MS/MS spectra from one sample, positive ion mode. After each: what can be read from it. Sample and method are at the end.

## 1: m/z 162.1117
peaks = [(162.1126,0.179,"C7H16NO3+ precursor"),(120.9683,0.037),(120.1012,0.044,"C5H14NO2+ (C2H2O lost)"),(102.0924,1.000,"C5H12NO+ (C2H4O2 lost)"),(61.0322,0.049),(60.0837,0.042),(59.0774,0.170),(58.0680,0.263)]
Best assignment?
Ion formula C7H16NO3+; adduct and structure open. Estimated probability 1.00. Retention time: 23 s.

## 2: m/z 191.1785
peaks = [(191.1794,0.446,"C14H23+ precursor"),(150.1015,0.034),(149.1326,0.157,"C11H17+ (C3H6 lost)"),(135.1166,1.000,"C10H15+ (C4H8 lost)"),(133.1013,0.250,"C10H13+ (C4H10 lost)"),(123.1130,0.047),(121.1012,0.229,"C9H13+ (C5H10 lost)"),(120.0939,0.061),(119.0866,0.285,"C9H11+ (C5H12 lost)"),(117.0698,0.045),(107.0859,0.177,"C8H11+ (C6H12 lost)"),(105.0690,0.209),(95.0891,0.031),(93.0717,0.103),(91.0561,0.298),(83.0842,0.061),(81.0738,0.044),(79.0668,0.068),(77.0393,0.103,"C6H5+"),(69.0735,0.073),(67.0562,0.039),(55.0595,0.096)]
Best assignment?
Ion formula C14H23+; adduct and structure open. Estimated probability 1.00. Retention time: 51 s.

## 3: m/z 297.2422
peaks = [(297.2428,0.812,"C18H33O3+ precursor"),(281.0524,0.084),(279.2320,1.000,"C18H31O2+ (H2O lost)"),(261.2423,0.035),(261.2228,0.143,"C18H29O+ (2 H2O lost)"),(251.2368,0.089,"C17H31O+ (CH2O2 lost)"),(243.2068,0.040),(209.1884,0.053),(183.1603,0.032),(183.1357,0.099),(181.1513,0.061),(169.1226,0.076,"C10H17O2+"),(165.1264,0.065),(153.1307,0.064),(151.1127,0.033),(149.1337,0.034),(147.1171,0.152,"C11H15+"),(145.1060,0.046),(135.1156,0.049),(131.0851,0.083,"C10H11+"),(127.1124,0.039),(121.1018,0.047,"C9H13+"),(119.0857,0.045,"C9H11+"),(113.0986,0.048),(109.1024,0.095),(107.0900,0.035),(99.0828,0.106),(95.0861,0.048,"C7H11+"),(91.0570,0.040),(81.0708,0.112,"C6H9+"),(79.0654,0.034),(71.0888,0.085),(67.0567,0.060),(57.0732,0.032),(55.0571,0.032)]
Identity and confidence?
Ion formula C18H33O3+; adduct and structure open. Estimated probability 1.00. Retention time: 51 s.

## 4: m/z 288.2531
peaks = [(288.2537,1.000,"C16H34NO3+ precursor"),(271.1767,0.053),(270.2407,0.079),(253.2338,0.083),(253.2153,0.159),(227.1998,0.214),(226.2200,0.089),(217.2057,0.040),(209.1909,0.301,"C14H25O+ (C2H9NO2 lost)"),(197.1522,0.048),(191.1792,0.622,"C14H23+ (C2H11NO3 lost)"),(169.1153,0.053),(153.1278,0.470,"C10H17O+"),(151.1500,0.067),(149.1334,0.079,"C11H17+"),(137.1329,0.043,"C10H17+"),(135.1173,0.486,"C10H15+"),(125.0947,0.072),(121.1025,0.107),(119.0858,0.079,"C9H11+"),(111.0832,0.047),(109.1014,0.122,"C8H13+"),(107.0872,0.120),(106.0865,0.258),(97.1068,0.040),(97.0719,0.044),(97.0648,0.050,"C6H9O+"),(95.0863,0.252,"C7H11+"),(93.0700,0.043,"C7H9+"),(91.0556,0.069),(88.0785,0.125),(83.0902,0.046),(81.0722,0.060),(69.0739,0.041),(59.0528,0.062),(57.0733,0.070)]
What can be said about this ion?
Ion formula C16H34NO3+; adduct and structure open. Estimated probability 0.95. Retention time: 54 s.

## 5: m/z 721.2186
peaks = [(721.2225,1.000,"C30H41O20+ precursor"),(685.2047,0.016),(665.1557,0.040,"C26H33O20+ (C4H8 lost)"),(661.1055,0.032),(527.1898,0.204,"C28H31O10+"),(471.1331,0.243,"C17H27O15+"),(217.0189,0.319,"C4H9O10+")]
Annotation?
Formula C30H40O20 ([M+H]+), rings plus double bonds: 11. No structure assigned. Retention time: 61 s.

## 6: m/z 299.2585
peaks = [(299.2577,0.252,"C18H35O3+ precursor"),(281.2481,1.000,"C18H33O2+ (H2O lost)"),(281.2239,0.043),(263.2384,0.183,"C18H31O+ (2 H2O lost)"),(253.2516,0.054),(245.2277,0.156,"C18H29+ (3 H2O lost)"),(238.9997,0.059),(235.2434,0.065,"C17H31+ (CH2O2 + H2O lost)"),(211.1794,0.037),(193.1636,0.047),(186.9978,0.189),(161.1320,0.102,"C12H17+"),(155.1532,0.042),(149.1299,0.041),(147.1101,0.031),(141.1326,0.030),(139.1059,0.040),(130.9383,0.138),(125.1331,0.047,"C9H17+"),(123.1199,0.075),(121.1029,0.037),(111.1152,0.072),(109.1010,0.102,"C8H13+"),(97.1007,0.050,"C7H13+"),(95.0861,0.094,"C7H11+"),(83.0872,0.080),(81.0726,0.042),(71.0882,0.036),(69.0735,0.053),(67.0579,0.084),(59.0619,0.039),(57.0729,0.051),(55.0585,0.031)]
Annotation?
C18H35O3+; most likely C18H34O3 as [M+H]+. No structure assigned. Likely class: Fatty Acyls. Estimated probability 0.96. Retention time: 64 s.
Candidates for C18H34O3 [M+H]+, with the chance of each: 10-Oxooctadecanoic acid, CCCCCCCCC(=O)CCCCCCCCC(=O)O, p=16% | FA 18:1+1O, CCCCCCCCC1OC1CCCCCCCC(=O)O, p=7% | 9-Oxooctadecanoic acid, CCCCCCCCCC(=O)CCCCCCCC(=O)O, p=4% | 8-oxo-octadecanoic acid, CCCCCCCCCCC(=O)CCCCCCC(=O)O, p=4% | something else, p=69%

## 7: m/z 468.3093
peaks = [(468.3088,1.000,"C22H47NO7P+ precursor"),(451.1608,0.116),(450.2993,0.044,"C22H45NO6P+ (H2O lost)"),(432.2625,0.028),(395.0905,0.014),(387.1898,0.040),(339.0251,0.050),(274.1428,0.045,"C9H25NO6P+"),(235.2358,0.010),(227.0831,0.072,"C11H16O3P+"),(184.0728,0.272,"C5H15NO4P+"),(135.0838,0.024),(124.9978,0.031),(104.1111,0.049)]
Annotation?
Ion formula C22H47NO7P+; adduct and structure open. Likely class: Glycerophospholipids. Estimated probability 0.98. Retention time: 66 s.

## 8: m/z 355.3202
peaks = [(355.3196,0.215,"C22H43O3+ precursor"),(338.2357,0.036),(337.3099,1.000,"C22H41O2+ (H2O lost)"),(337.2079,0.054),(319.3006,0.247,"C22H39O+ (2 H2O lost)"),(309.3105,0.052),(301.2868,0.043),(295.2216,0.118),(237.2221,0.068,"C16H29O+"),(231.0725,0.090),(205.1927,0.056),(183.0997,0.053),(175.1458,0.059),(175.0190,0.104),(167.1791,0.038),(163.1514,0.063),(161.1365,0.062),(137.1350,0.035),(133.1051,0.045),(129.0948,0.045),(125.1341,0.064),(123.1209,0.033),(111.1208,0.083),(102.0931,0.070),(97.1150,0.078),(97.1009,0.073,"C7H13+"),(95.0894,0.163),(83.0878,0.085),(81.0705,0.066,"C6H9+"),(69.0713,0.045),(57.0724,0.067),(55.0540,0.055,"C4H7+")]
Annotation?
Ion formula C22H43O3+; adduct and structure open. Estimated probability 0.99. Retention time: 77 s.

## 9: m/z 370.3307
peaks = [(370.3344,1.000,"C22H44NO3+ precursor"),(352.3207,0.889,"C22H42NO2+ (H2O lost)"),(335.3239,0.193),(335.2935,0.981,"C22H39O2+ (H2O + NH3 lost)"),(334.3336,0.089),(334.3001,0.089),(317.2902,0.130),(311.0080,0.086),(228.1983,0.220),(225.2090,0.073),(225.1902,0.134),(214.1800,0.225,"C12H24NO2+"),(212.2025,0.047),(193.1519,0.045),(175.1487,0.107,"C13H19+"),(173.1240,0.064),(159.1182,0.031),(153.1149,0.040),(135.1181,0.075,"C10H15+"),(123.1190,0.072),(121.1006,0.069,"C9H13+"),(109.1015,0.034),(107.0879,0.084),(106.0512,0.285),(95.0831,0.142),(83.0890,0.030),(81.0725,0.102),(77.0478,0.057),(69.0737,0.121),(67.0587,0.040),(60.0510,0.176),(57.0736,0.080)]
Annotation?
Ion formula C22H44NO3+; adduct and structure open. Estimated probability 0.99. Retention time: 77 s.

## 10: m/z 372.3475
peaks = [(372.3465,0.853,"C22H46NO3+ precursor"),(355.3239,0.049),(355.1063,0.033),(354.3370,1.000,"C22H44NO2+ (H2O lost)"),(337.3107,0.428,"C22H41O2+ (H2O + NH3 lost)"),(336.3261,0.266,"C22H42NO+ (2 H2O lost)"),(319.3003,0.297,"C22H39O+ (2 H2O + NH3 lost)"),(309.3132,0.076),(301.2906,0.123,"C22H37+ (H9NO3 lost)"),(291.3053,0.032),(271.1529,0.032),(249.2250,0.032),(221.1858,0.045),(195.1818,0.033),(195.0345,0.045),(189.1656,0.035),(179.1434,0.031),(175.1479,0.084,"C13H19+"),(161.1343,0.039),(155.1427,0.036),(147.1174,0.033),(141.1275,0.032),(137.1316,0.035),(135.1182,0.045),(133.1030,0.040),(125.1324,0.034),(123.1168,0.064,"C9H15+"),(121.1035,0.053),(111.1177,0.050,"C8H15+"),(97.1011,0.065,"C7H13+"),(95.0853,0.091,"C7H11+"),(83.0869,0.072),(81.0708,0.080,"C6H9+"),(71.0894,0.041),(69.0728,0.073),(55.0580,0.032)]
What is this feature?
C22H46NO3+; most likely C22H45NO3 as [M+H]+. No structure assigned. Estimated probability 0.88. Retention time: 87 s.

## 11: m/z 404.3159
peaks = [(404.3164,1.000,"C25H42NO3+ precursor"),(387.2900,0.146,"C25H39O3+ (NH3 lost)"),(386.3157,0.034),(369.2793,0.108,"C25H37O2+ (H2O + NH3 lost)"),(358.3104,0.028),(210.1579,0.041),(166.0868,0.887,"C9H12NO2+"),(145.1009,0.035),(131.0498,0.032),(120.0818,0.763,"C8H10N+")]
Best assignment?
Ion formula C25H42NO3+; adduct and structure open. Estimated probability 1.00. Retention time: 102 s.

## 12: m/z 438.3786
peaks = [(438.3782,0.728,"C23H52NO6+ precursor"),(421.3525,1.000,"C23H49O6+ (NH3 lost)"),(277.2044,0.035),(239.1485,0.190,"C10H23O6+"),(133.0860,0.092),(89.0620,0.049)]
Which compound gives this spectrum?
C23H52NO6+; most likely C23H48O6 as [M+NH4]+. No structure assigned. Estimated probability 0.95. Retention time: 105 s.
Candidates for C23H48O6 [M+NH4]+, with the chance of each: 2-[2-[2-[2-(2-tridecoxyethoxy)ethoxy]ethoxy]ethoxy]ethanol, CCCCCCCCCCCCCOCCOCCOCCOCCOCCO, p=13% | CC(C)CCCCCCCCCCOCCOCCOCCOCCOCCO, p=9% | CCCCCCCCCCC(C)COCCOCCOCCOCCOCCO (in silico), p=3% | something else, p=75%

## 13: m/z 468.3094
peaks = [(468.3081,1.000,"C22H47NO7P+ precursor"),(450.3157,0.034),(450.2967,0.171,"C22H45NO6P+ (H2O lost)"),(427.0166,0.102),(407.2520,0.069),(339.0383,0.031),(327.3203,0.051),(327.2881,0.693),(307.2027,0.024),(296.2983,0.029),(284.0466,0.023),(225.0641,0.036),(62.0772,0.022)]
Best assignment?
lysophosphatidylethanolamine; LPE 17:0; C22H46NO7P; [M+H]+. Retention time: 125 s.

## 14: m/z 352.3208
peaks = [(352.3220,1.000,"C22H42NO2+ precursor"),(335.2947,0.635,"C22H39O2+ (NH3 lost)"),(334.2786,0.025),(317.2839,0.106,"C22H37O+ (H2O + NH3 lost)"),(307.3011,0.022),(209.1511,0.028),(195.1461,0.022),(179.1369,0.027),(163.1478,0.026,"C12H19+"),(151.1490,0.022),(149.1328,0.030,"C11H17+"),(141.1299,0.032),(137.1346,0.033),(135.1192,0.042),(123.1168,0.041,"C9H15+"),(109.1014,0.054,"C8H13+"),(95.0872,0.053),(83.0868,0.028),(81.0708,0.057,"C6H9+"),(69.0744,0.045),(67.0581,0.054)]
Best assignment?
Ion formula C22H42NO2+; adduct and structure open. Estimated probability 0.99. Retention time: 127 s.

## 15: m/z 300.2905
peaks = [(300.2905,1.000,"C18H38NO2+ precursor"),(283.2637,0.199,"C18H35O2+ (NH3 lost)"),(283.1896,0.027),(282.2794,0.157,"C18H36NO+ (H2O lost)"),(259.0674,0.028),(259.0594,0.013),(252.2694,0.010,"C17H34N+ (CH4O2 lost)"),(214.9527,0.009),(199.1378,0.009),(130.9382,0.015),(123.1154,0.012),(109.1052,0.012),(95.0862,0.011,"C7H11+"),(85.1030,0.013),(83.0917,0.007),(81.0730,0.010),(71.0886,0.020),(62.0639,0.188),(57.0736,0.039)]
Best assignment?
C18H38NO2+; most likely C18H37NO2 as [M+H]+. No structure assigned. Estimated probability 0.99. Retention time: 139 s.
Candidates for C18H37NO2 [M+H]+, with the chance of each: Palmitoylethanolamide, CCCCCCCCCCCCCCCC(=O)NCCO, p=30% | 2-aminoethyl hexadecanoate, CCCCCCCCCCCCCCCC(=O)OCCN, p=5% | something else, p=65%

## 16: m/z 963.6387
peaks = [(963.6420,1.000,"C46H97N2O14P2+ precursor"),(482.3253,0.673),(464.3155,0.112),(341.3049,0.117,"C21H41O3+")]
Best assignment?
Ion formula C46H97N2O14P2+; adduct and structure open. Likely class: Glycerophospholipids. Estimated probability 0.95. Retention time: 148 s.

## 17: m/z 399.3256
peaks = [(399.3272,1.000,"C27H43O2+ precursor"),(381.3145,0.255,"C27H41O+ (H2O lost)"),(363.3224,0.012),(363.3054,0.020,"C27H39+ (2 H2O lost)"),(339.2887,0.023),(339.1056,0.011),(299.1635,0.039),(269.1919,0.025,"C19H25O+"),(256.9634,0.025),(241.1933,0.012),(229.1534,0.014),(215.2009,0.019,"C13H27O2+"),(213.1665,0.015),(205.1958,0.011,"C15H25+"),(203.1831,0.027),(199.1465,0.013),(199.0701,0.011),(191.1779,0.011),(177.1652,0.012),(177.1271,0.072,"C12H17O+"),(173.1306,0.011),(173.0960,0.012,"C12H13O+"),(171.1169,0.029,"C13H15+"),(159.1178,0.030,"C12H15+"),(157.1037,0.015),(149.1320,0.014,"C11H17+"),(149.1008,0.018),(147.1156,0.020),(135.1157,0.015),(121.1000,0.028),(121.0651,0.039,"C8H9O+"),(119.0880,0.011),(109.1050,0.017),(97.0663,0.041),(69.0791,0.014),(67.0602,0.015)]
What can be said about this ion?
Ion formula C27H43O2+; adduct and structure open. Likely class: Steroids and steroid derivatives. Estimated probability 0.99. Retention time: 183 s.
Candidates, with the chance of each: Calcitriol, C=C1C(=CC=C2CCCC3(C)C2CCC3C(C)CCCC(C)(C)O)CC(O)CC1O as [M+H-H2O]+, p=27% | Secalciferol, C=C1CCC(O)CC1=CC=C1CCCC2(C)C1CCC2C(C)CCC(O)C(C)(C)O as [M+H-H2O]+, p=20% | Tacalcitol, C=C1C(=CC=C2CCCC3(C)C2CCC3C(C)CCC(O)C(C)C)CC(O)CC1O as [M+H-H2O]+, p=7% | C=C1C(=CC=C2C=CCC3(C)C2CCC3C(C)CCCC(C)(C)O)CCCC1O as [M+H]+, p=5% | C=C1CCC(O)CC1=CC=C1CCCC2(C)C1CCC2C(C)CCCC1(C)CO1 as [M+H]+, p=4% | something else, p=37%

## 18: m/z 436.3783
peaks = [(436.3790,0.476,"C27H50NO3+ precursor"),(419.3436,0.042),(418.3677,1.000,"C27H48NO2+ (H2O lost)"),(417.0576,0.035),(401.3454,0.039),(400.3696,0.034),(390.3776,0.060),(383.3325,0.039),(152.0713,0.797,"C8H10NO2+"),(124.0762,0.051,"C7H10NO+")]
What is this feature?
Ion formula C27H50NO3+; adduct and structure open. Estimated probability 0.99. Retention time: 184 s.

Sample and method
Source given for the study: Homo sapiens/Rattus norvegicus
Method: QTOF positive mode
Dataset: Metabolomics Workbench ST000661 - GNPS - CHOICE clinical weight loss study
